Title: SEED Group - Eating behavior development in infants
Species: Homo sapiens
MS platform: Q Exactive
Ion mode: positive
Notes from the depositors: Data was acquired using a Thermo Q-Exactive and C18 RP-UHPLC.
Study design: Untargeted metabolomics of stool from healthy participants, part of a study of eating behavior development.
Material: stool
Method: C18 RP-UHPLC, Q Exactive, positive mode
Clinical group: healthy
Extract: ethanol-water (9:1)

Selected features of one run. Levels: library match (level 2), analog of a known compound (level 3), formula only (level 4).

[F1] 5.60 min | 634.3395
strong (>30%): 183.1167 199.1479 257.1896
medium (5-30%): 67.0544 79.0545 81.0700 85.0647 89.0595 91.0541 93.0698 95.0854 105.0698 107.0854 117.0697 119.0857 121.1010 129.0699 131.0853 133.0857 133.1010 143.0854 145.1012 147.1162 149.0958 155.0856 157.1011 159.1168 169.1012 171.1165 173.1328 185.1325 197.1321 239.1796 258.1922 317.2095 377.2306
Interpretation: Ion C30H52NO13+, likely [M+NH4]+ of C30H48O13; structure open. Confidence 0.98.
Peak assignments: 67.0544 C5H7+; 79.0545 C6H7+; 81.0700 C6H9+; 85.0647 C5H9O+; 89.0595 C4H9O2+; 91.0541 C7H7+; 93.0698 C7H9+; 95.0854 C7H11+; 105.0698 C8H9+; 107.0854 C8H11+; 117.0697 C9H9+; 119.0857 C9H11+; 121.1010 C9H13+; 129.0699 C10H9+; 131.0853 C10H11+; 143.0854 C11H11+; 145.1012 C11H13+; 147.1162 C11H15+; 149.0958 C10H13O+; 155.0856 C12H11+; 157.1011 C12H13+; 159.1168 C12H15+; 169.1012 C13H13+; 171.1165 C13H15+; 173.1328 C13H17+; 183.1167 C14H15+; 185.1325 C14H17+; 197.1321 C15H17+; 199.1479 C15H19+; 239.1796 C18H23+; 257.1896 C18H25O+; 377.2306 C22H33O5+

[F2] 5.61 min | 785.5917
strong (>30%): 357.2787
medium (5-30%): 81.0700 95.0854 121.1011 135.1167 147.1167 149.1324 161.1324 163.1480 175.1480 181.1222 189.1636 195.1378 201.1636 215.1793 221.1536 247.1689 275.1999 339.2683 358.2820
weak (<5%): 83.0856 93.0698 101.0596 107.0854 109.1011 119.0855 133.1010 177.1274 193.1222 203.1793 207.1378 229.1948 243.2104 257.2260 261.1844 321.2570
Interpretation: Ion formula C48H81O8+; adduct and structure open. Class: Steroids and steroid derivatives. Confidence 1.00.
Candidates for C24H40O4 [2M+H]+, with the chance of each: Hyodeoxycholic acid, CC(CCC(=O)O)C1CCC2C3CC(O)C4CC(O)CCC4(C)C3CCC12C 30%; ChenoDeoxyCholic acid, CC(CCC(=O)O)C1CCC2C3C(O)CC4CC(O)CCC4(C)C3CCC12C 12%; CC(CCC(=O)O)C1CCC2C3CCC4CC(O)CCC4(C)C3C(O)CC12C 4%; not listed 54%
Peak assignments: 81.0700 C6H9+; 95.0854 C7H11+; 107.0854 C8H11+; 109.1011 C8H13+; 121.1011 C9H13+; 135.1167 C10H15+; 147.1167 C11H15+; 149.1324 C11H17+; 161.1324 C12H17+; 163.1480 C12H19+; 175.1480 C13H19+; 181.1222 C11H17O2+; 189.1636 C14H21+; 195.1378 C12H19O2+; 201.1636 C15H21+; 215.1793 C16H23+; 221.1536 C14H21O2+; 243.2104 C18H27+; 247.1689 C16H23O2+; 275.1999 C18H27O2+; 339.2683 C24H35O+; 357.2787 C24H37O2+

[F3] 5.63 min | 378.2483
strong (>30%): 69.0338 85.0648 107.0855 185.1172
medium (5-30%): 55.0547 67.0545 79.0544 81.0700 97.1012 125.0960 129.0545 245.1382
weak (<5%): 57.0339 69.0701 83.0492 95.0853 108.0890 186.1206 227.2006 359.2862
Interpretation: Ion C18H36NO7+, likely [M+NH4]+ of C18H32O7; structure open. Confidence 0.99.
Peak assignments: 55.0547 C4H7+; 57.0339 C3H5O+; 67.0545 C5H7+; 69.0338 C4H5O+; 79.0544 C6H7+; 81.0700 C6H9+; 85.0648 C5H9O+; 97.1012 C7H13+; 107.0855 C8H11+; 125.0960 C8H13O+; 129.0545 C6H9O3+; 185.1172 C10H17O3+; 245.1382 C12H21O5+

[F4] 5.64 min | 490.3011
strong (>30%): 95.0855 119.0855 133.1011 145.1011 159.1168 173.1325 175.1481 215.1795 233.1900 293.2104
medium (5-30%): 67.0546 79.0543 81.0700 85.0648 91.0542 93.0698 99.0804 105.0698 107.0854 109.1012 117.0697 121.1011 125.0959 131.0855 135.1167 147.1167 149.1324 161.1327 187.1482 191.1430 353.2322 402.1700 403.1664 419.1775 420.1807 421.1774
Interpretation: Ion C24H44NO9+, likely [M+NH4]+ of C24H40O9; structure open. Confidence 0.97.
Peak assignments: 67.0546 C5H7+; 79.0543 C6H7+; 81.0700 C6H9+; 85.0648 C5H9O+; 91.0542 C7H7+; 93.0698 C7H9+; 95.0855 C7H11+; 99.0804 C6H11O+; 105.0698 C8H9+; 107.0854 C8H11+; 109.1012 C8H13+; 117.0697 C9H9+; 119.0855 C9H11+; 121.1011 C9H13+; 125.0959 C8H13O+; 131.0855 C10H11+; 135.1167 C10H15+; 145.1011 C11H13+; 147.1167 C11H15+; 149.1324 C11H17+; 159.1168 C12H15+; 161.1327 C12H17+; 173.1325 C13H17+; 175.1481 C13H19+; 187.1482 C14H19+; 191.1430 C13H19O+; 215.1795 C16H23+; 233.1900 C16H25O+; 293.2104 C18H29O3+; 353.2322 C20H33O5+

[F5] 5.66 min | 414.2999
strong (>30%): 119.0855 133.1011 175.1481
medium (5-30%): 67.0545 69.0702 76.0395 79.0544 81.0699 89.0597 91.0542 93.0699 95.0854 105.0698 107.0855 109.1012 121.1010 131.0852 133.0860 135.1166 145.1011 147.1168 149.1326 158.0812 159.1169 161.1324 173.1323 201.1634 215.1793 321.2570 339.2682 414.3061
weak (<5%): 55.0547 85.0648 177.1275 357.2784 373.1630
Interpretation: Ion C26H40NO3+, likely [M+H-2H2O]+ of C26H43NO5; structure open. Class: Steroids and steroid derivatives. Confidence 0.98.
Candidates, with the chance of each: Glycoursodeoxycholic acid, CC(CCC(=O)NCC(=O)O)C1CCC2C3C(O)CC4CC(O)CCC4(C)C3CCC12C as [M+H-2H2O]+ 20%; CC(CCC(=O)NCC(=O)O)C1CCC2C3CC=C4CC(O)CCC4(C)C3CCC12C as [M+H-H2O]+ 10%; Glycohyodeoxycholic acid, CC(CCC(=O)NCC(=O)O)C1CCC2C3CC(O)C4CC(O)CCC4(C)C3CCC12C as [M+H-2H2O]+ 8%; glycodeoxycholic acid, CC(CCC(=O)NCC(=O)O)C1CCC2C3CCC4CC(O)CCC4(C)C3CC(O)C12C as [M+H-2H2O]+ 3%; not listed 59%
Peak assignments: 55.0547 C4H7+; 67.0545 C5H7+; 69.0702 C5H9+; 76.0395 C2H6NO2+; 79.0544 C6H7+; 81.0699 C6H9+; 91.0542 C7H7+; 93.0699 C7H9+; 95.0854 C7H11+; 105.0698 C8H9+; 107.0855 C8H11+; 109.1012 C8H13+; 119.0855 C9H11+; 121.1010 C9H13+; 131.0852 C10H11+; 135.1166 C10H15+; 145.1011 C11H13+; 147.1168 C11H15+; 149.1326 C11H17+; 158.0812 C7H12NO3+; 159.1169 C12H15+; 161.1324 C12H17+; 173.1323 C13H17+; 175.1481 C13H19+; 177.1275 C12H17O+; 201.1634 C15H21+; 215.1793 C16H23+; 321.2570 C24H33+ loss of C2H7NO3; 339.2682 C24H35O+ loss of C2H5NO2

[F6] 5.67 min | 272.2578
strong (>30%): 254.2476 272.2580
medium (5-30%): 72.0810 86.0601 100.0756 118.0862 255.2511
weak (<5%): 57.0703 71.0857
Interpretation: Ion C16H34NO2+, likely [M+H]+ of C16H33NO2; structure open. Confidence 0.81.
Candidates for C16H33NO2 [M+H]+, with the chance of each: CCCCCCCCCCCCN1CCOC(O)C1 (in silico) 11%; not listed 89%
Peak assignments: 72.0810 C4H10N+; 86.0601 C4H8NO+; 100.0756 C5H10NO+; 118.0862 C5H12NO2+; 254.2476 C16H32NO+ loss of H2O; 272.2580 precursor

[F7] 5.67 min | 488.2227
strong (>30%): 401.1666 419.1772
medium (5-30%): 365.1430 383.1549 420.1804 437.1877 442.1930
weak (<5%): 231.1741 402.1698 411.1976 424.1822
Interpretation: Unknown.

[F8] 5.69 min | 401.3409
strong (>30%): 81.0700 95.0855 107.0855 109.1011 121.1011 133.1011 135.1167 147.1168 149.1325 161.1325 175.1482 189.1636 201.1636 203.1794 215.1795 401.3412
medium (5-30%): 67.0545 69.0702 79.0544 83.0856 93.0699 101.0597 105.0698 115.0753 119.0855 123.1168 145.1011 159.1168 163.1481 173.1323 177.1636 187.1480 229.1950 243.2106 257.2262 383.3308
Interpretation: Ion formula C27H45O2+; adduct and structure open. Class: Steroids and steroid derivatives. Confidence 1.00.
Peak assignments: 67.0545 C5H7+; 69.0702 C5H9+; 79.0544 C6H7+; 81.0700 C6H9+; 83.0856 C6H11+; 93.0699 C7H9+; 95.0855 C7H11+; 101.0597 C5H9O2+; 105.0698 C8H9+; 107.0855 C8H11+; 109.1011 C8H13+; 115.0753 C6H11O2+; 119.0855 C9H11+; 121.1011 C9H13+; 123.1168 C9H15+; 135.1167 C10H15+; 145.1011 C11H13+; 147.1168 C11H15+; 149.1325 C11H17+; 159.1168 C12H15+; 161.1325 C12H17+; 163.1481 C12H19+; 173.1323 C13H17+; 175.1482 C13H19+; 177.1636 C13H21+; 187.1480 C14H19+; 189.1636 C14H21+; 201.1636 C15H21+; 203.1794 C15H23+; 215.1795 C16H23+; 229.1950 C17H25+; 243.2106 C18H27+; 257.2262 C19H29+; 383.3308 C27H43O+ loss of H2O; 401.3412 precursor

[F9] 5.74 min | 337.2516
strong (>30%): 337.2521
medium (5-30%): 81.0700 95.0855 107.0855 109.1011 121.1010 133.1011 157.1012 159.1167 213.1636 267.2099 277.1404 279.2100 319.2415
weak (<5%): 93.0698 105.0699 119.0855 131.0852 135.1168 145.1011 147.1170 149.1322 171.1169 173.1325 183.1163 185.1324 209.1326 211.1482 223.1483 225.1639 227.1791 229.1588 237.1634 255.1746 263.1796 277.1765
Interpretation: Ion formula probably C24H33O+. Confidence 0.57.
Peak assignments: 81.0700 C6H9+; 93.0698 C7H9+; 95.0855 C7H11+; 105.0699 C8H9+; 107.0855 C8H11+; 109.1011 C8H13+; 119.0855 C9H11+; 121.1010 C9H13+; 131.0852 C10H11+; 135.1168 C10H15+; 145.1011 C11H13+; 147.1170 C11H15+; 149.1322 C11H17+; 157.1012 C12H13+; 159.1167 C12H15+; 171.1169 C13H15+; 173.1325 C13H17+; 183.1163 C14H15+; 185.1324 C14H17+; 209.1326 C16H17+; 211.1482 C16H19+; 213.1636 C16H21+; 223.1483 C17H19+; 225.1639 C17H21+; 227.1791 C17H23+; 229.1588 C16H21O+; 237.1634 C18H21+; 255.1746 C18H23O+ loss of C6H10; 263.1796 C20H23+ loss of C4H10O; 267.2099 C20H27+ loss of C4H6O; 279.2100 C21H27+ loss of C3H6O; 319.2415 C24H31+ loss of H2O; 337.2521 precursor

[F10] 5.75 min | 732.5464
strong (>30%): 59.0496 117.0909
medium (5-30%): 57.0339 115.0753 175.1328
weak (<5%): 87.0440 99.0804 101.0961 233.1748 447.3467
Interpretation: PPG (12), CC(O)COC(C)COC(C)COC(C)COC(C)COC(C)COC(C)COC(C)COC(C)COC(C)COC(C)COC(C)CO; C36H74O13, [M+NH4]+. No standard was run. Class: Organooxygen compounds. Confidence 0.95.
Candidates for C36H74O13 [M+NH4]+, with the chance of each: PPG (12), CC(O)COC(C)COC(C)COC(C)COC(C)COC(C)COC(C)COC(C)COC(C)COC(C)COC(C)COC(C)CO 95%; not listed 5%
Peak assignments: 57.0339 C3H5O+; 59.0496 C3H7O+; 115.0753 C6H11O2+; 117.0909 C6H13O2+; 175.1328 C9H19O3+; 233.1748 C12H25O4+

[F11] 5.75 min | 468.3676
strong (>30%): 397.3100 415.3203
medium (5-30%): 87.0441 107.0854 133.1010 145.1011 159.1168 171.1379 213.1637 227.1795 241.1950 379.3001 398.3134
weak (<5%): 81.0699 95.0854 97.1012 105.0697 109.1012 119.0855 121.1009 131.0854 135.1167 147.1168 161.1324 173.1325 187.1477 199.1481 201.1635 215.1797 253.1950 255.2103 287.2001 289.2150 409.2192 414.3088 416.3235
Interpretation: trihydroxycholestanoic acid, C27H46O5, [M+NH4]+, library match (level 2). SMILES CC(CCCC(C)C1CCC2C3C(O)CC4CC(O)CCC4(C)C3CC(O)C12C)C(=O)O. Belongs to Steroids and steroid derivatives.
Peak assignments: 81.0699 C6H9+; 95.0854 C7H11+; 97.1012 C7H13+; 105.0697 C8H9+; 107.0854 C8H11+; 109.1012 C8H13+; 119.0855 C9H11+; 121.1009 C9H13+; 131.0854 C10H11+; 135.1167 C10H15+; 145.1011 C11H13+; 147.1168 C11H15+; 159.1168 C12H15+; 161.1324 C12H17+; 173.1325 C13H17+; 187.1477 C14H19+; 199.1481 C15H19+; 201.1635 C15H21+; 213.1637 C16H21+; 215.1797 C16H23+; 227.1795 C17H23+; 241.1950 C18H25+; 253.1950 C19H25+; 255.2103 C19H27+; 379.3001 C27H39O+ loss of H11NO4; 397.3100 C27H41O2+ loss of H9NO3; 415.3203 C27H43O3+ loss of 2 H2O + NH3

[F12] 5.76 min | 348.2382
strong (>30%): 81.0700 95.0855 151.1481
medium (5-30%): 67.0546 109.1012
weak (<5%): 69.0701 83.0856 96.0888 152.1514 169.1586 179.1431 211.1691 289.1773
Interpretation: Ion C17H34NO6+, likely [M+NH4]+ of C17H30O6; structure open. Confidence 1.00.
Candidates for C17H30O6 [M+NH4]+, with the chance of each: (3,7-diacetyloxy-2,8-dimethylnonan-5-yl) acetate, CC(=O)OC(CC(OC(C)=O)C(C)C)CC(OC(C)=O)C(C)C 11%; 2,2-bis(acetyloxymethyl)nonyl acetate, CCCCCCCC(COC(C)=O)(COC(C)=O)COC(C)=O 4%; not listed 85%
Peak assignments: 67.0546 C5H7+; 69.0701 C5H9+; 81.0700 C6H9+; 95.0855 C7H11+; 109.1012 C8H13+; 151.1481 C11H19+; 211.1691 C13H23O2+

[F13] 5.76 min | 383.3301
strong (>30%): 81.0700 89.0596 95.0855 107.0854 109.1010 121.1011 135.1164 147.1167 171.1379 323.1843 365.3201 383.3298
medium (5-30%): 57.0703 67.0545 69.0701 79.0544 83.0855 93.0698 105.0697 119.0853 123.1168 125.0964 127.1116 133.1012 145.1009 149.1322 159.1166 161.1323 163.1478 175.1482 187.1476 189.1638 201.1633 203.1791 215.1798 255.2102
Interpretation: Ion formula C27H43O+; adduct and structure open. Class: Steroids and steroid derivatives. Confidence 1.00.
Peak assignments: 57.0703 C4H9+; 67.0545 C5H7+; 69.0701 C5H9+; 79.0544 C6H7+; 81.0700 C6H9+; 83.0855 C6H11+; 93.0698 C7H9+; 95.0855 C7H11+; 105.0697 C8H9+; 107.0854 C8H11+; 109.1010 C8H13+; 119.0853 C9H11+; 121.1011 C9H13+; 123.1168 C9H15+; 125.0964 C8H13O+; 127.1116 C8H15O+; 135.1164 C10H15+; 145.1009 C11H13+; 147.1167 C11H15+; 149.1322 C11H17+; 159.1166 C12H15+; 161.1323 C12H17+; 163.1478 C12H19+; 175.1482 C13H19+; 187.1476 C14H19+; 189.1638 C14H21+; 201.1633 C15H21+; 203.1791 C15H23+; 215.1798 C16H23+; 255.2102 C19H27+; 365.3201 C27H41+ loss of H2O; 383.3298 precursor

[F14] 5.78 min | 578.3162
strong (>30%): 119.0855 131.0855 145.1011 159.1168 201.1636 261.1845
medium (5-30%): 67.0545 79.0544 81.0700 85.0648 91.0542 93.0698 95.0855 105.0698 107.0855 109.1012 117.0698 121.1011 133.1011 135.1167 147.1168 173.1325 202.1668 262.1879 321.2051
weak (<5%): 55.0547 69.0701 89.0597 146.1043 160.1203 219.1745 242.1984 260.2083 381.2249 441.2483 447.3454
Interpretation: Ion C27H48NO12+, likely [M+NH4]+ of C27H44O12; structure open. Confidence 0.90.
Peak assignments: 67.0545 C5H7+; 69.0701 C5H9+; 79.0544 C6H7+; 81.0700 C6H9+; 85.0648 C5H9O+; 91.0542 C7H7+; 93.0698 C7H9+; 95.0855 C7H11+; 105.0698 C8H9+; 107.0855 C8H11+; 109.1012 C8H13+; 117.0698 C9H9+; 119.0855 C9H11+; 121.1011 C9H13+; 131.0855 C10H11+; 135.1167 C10H15+; 145.1011 C11H13+; 147.1168 C11H15+; 159.1168 C12H15+; 173.1325 C13H17+; 201.1636 C15H21+; 261.1845 C17H25O2+; 321.2051 C19H29O4+

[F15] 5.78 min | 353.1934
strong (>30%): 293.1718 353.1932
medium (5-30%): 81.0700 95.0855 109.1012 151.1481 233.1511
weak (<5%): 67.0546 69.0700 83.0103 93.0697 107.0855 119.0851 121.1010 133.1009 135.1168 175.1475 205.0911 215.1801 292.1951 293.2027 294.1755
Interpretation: Ion C17H30NaO6+, likely [M+Na]+ of C17H30O6; structure open. Confidence 0.98.
Peak assignments: 67.0546 C5H7+; 81.0700 C6H9+; 95.0855 C7H11+; 109.1012 C8H13+; 151.1481 C11H19+; 233.1511 C13H22NaO2+; 293.1718 C15H26NaO4+ loss of C2H4O2; 353.1932 precursor

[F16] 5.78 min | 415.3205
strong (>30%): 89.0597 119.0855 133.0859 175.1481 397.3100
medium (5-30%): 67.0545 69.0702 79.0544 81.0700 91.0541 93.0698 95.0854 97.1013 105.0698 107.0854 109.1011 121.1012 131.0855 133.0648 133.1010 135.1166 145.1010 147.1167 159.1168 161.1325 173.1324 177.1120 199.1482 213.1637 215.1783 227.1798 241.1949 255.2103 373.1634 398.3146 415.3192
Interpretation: Ion formula C27H43O3+; adduct and structure open. Class: Steroids and steroid derivatives. Confidence 1.00. Co-elutes with F11, which gives this ion as a fragment: possibly formed in the source.
Peak assignments: 67.0545 C5H7+; 69.0702 C5H9+; 79.0544 C6H7+; 81.0700 C6H9+; 91.0541 C7H7+; 93.0698 C7H9+; 95.0854 C7H11+; 97.1013 C7H13+; 105.0698 C8H9+; 107.0854 C8H11+; 109.1011 C8H13+; 119.0855 C9H11+; 121.1012 C9H13+; 131.0855 C10H11+; 133.0648 C9H9O+; 135.1166 C10H15+; 145.1010 C11H13+; 147.1167 C11H15+; 159.1168 C12H15+; 161.1325 C12H17+; 173.1324 C13H17+; 175.1481 C13H19+; 199.1482 C15H19+; 213.1637 C16H21+; 215.1783 C16H23+; 227.1798 C17H23+; 241.1949 C18H25+; 255.2103 C19H27+; 397.3100 C27H41O2+ loss of H2O; 415.3192 precursor

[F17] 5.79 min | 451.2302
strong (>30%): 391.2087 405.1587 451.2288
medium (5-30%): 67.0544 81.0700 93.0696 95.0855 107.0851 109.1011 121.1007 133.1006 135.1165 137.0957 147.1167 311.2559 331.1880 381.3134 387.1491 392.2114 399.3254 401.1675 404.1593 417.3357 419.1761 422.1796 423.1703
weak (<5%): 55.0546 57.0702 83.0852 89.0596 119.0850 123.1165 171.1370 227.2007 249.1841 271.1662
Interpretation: Ion C22H36NaO8+, likely [M+Na]+ of C22H36O8; structure open. Confidence 0.96.
Candidates for C22H36O8 [M+Na]+, with the chance of each: CCCCCCC(OC(C)=O)C1CCC2C(OC(C)=O)CCC(OC(C)=O)C2(O)O1 10%; not listed 90%
Peak assignments: 55.0546 C4H7+; 57.0702 C4H9+; 67.0544 C5H7+; 81.0700 C6H9+; 83.0852 C6H11+; 89.0596 C4H9O2+; 93.0696 C7H9+; 95.0855 C7H11+; 107.0851 C8H11+; 109.1011 C8H13+; 119.0850 C9H11+; 121.1007 C9H13+; 123.1165 C9H15+; 135.1165 C10H15+; 137.0957 C9H13O+; 147.1167 C11H15+; 171.1370 C10H19O2+; 227.2007 C14H27O2+; 249.1841 C16H25O2+; 271.1662 C16H24NaO2+; 331.1880 C18H28NaO4+; 391.2087 C20H32NaO6+ loss of C2H4O2; 451.2288 precursor

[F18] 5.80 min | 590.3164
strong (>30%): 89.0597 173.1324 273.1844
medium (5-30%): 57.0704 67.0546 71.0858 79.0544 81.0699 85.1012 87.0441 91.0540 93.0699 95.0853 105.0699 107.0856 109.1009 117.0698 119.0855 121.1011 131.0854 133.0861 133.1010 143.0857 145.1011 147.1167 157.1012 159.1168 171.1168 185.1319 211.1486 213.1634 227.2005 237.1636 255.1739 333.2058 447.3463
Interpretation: Ion C28H48NO12+, likely [M+NH4]+ of C28H44O12; structure open. Confidence 0.97.
Peak assignments: 57.0704 C4H9+; 67.0546 C5H7+; 71.0858 C5H11+; 79.0544 C6H7+; 81.0699 C6H9+; 85.1012 C6H13+; 87.0441 C4H7O2+; 89.0597 C4H9O2+; 91.0540 C7H7+; 93.0699 C7H9+; 95.0853 C7H11+; 105.0699 C8H9+; 107.0856 C8H11+; 109.1009 C8H13+; 117.0698 C9H9+; 119.0855 C9H11+; 121.1011 C9H13+; 131.0854 C10H11+; 143.0857 C11H11+; 145.1011 C11H13+; 147.1167 C11H15+; 157.1012 C12H13+; 159.1168 C12H15+; 171.1168 C13H15+; 173.1324 C13H17+; 185.1319 C14H17+; 211.1486 C16H19+; 213.1634 C16H21+; 227.2005 C14H27O2+; 237.1636 C18H21+; 255.1739 C18H23O+; 273.1844 C18H25O2+; 333.2058 C20H29O4+
